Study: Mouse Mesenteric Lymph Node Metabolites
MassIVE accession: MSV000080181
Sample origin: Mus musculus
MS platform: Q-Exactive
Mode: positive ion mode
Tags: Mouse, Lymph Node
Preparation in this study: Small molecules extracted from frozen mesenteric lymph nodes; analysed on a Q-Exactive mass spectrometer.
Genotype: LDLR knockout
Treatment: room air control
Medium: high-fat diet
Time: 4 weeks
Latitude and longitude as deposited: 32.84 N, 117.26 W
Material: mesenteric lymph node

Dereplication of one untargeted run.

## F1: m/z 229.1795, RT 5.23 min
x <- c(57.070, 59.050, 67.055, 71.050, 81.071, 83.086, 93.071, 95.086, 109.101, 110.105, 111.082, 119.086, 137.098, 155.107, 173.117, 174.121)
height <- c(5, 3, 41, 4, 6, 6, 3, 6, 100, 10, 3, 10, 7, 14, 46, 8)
annotation <- c("C4H9+", NA, "C5H7+", NA, "C6H9+", "C6H11+", NA, "C7H11+", "C8H13+", NA, NA, "C9H11+", NA, "C9H15O2+ (C4H10O lost)", "C9H17O3+ (C4H8 lost)", NA)
ID: Likely formula C13H24O3 ([M+H]+, ion C13H25O3+).
Structure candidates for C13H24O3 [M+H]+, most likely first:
butyl 8-oxononanoate, CCCCOC(=O)CCCCCCC(C)=O (11%)
5-(butoxymethyl)-3-butyloxolan-2-one, CCCCOCC1CC(CCCC)C(=O)O1 (3%)
other (86%)

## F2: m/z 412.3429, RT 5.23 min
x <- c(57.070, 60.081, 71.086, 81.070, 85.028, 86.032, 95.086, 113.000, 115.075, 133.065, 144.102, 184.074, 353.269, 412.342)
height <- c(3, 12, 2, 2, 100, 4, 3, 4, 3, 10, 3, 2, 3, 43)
annotation <- c(NA, "C3H10N+", NA, NA, "C4H5O2+", NA, NA, NA, NA, "C9H9O+", NA, NA, NA, "C24H46NO4+ precursor")
ID: acylcarnitine; CAR 17:1; C24H45NO4; [M+H]+.

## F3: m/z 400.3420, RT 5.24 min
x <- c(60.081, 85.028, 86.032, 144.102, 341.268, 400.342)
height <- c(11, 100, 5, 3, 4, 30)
annotation <- c("C3H10N+", "C4H5O2+", NA, NA, "C20H37O4+ (C3H9N lost)", "C23H46NO4+ precursor")
ID: The ion is C23H46NO4+. Class: Fatty Acyls.
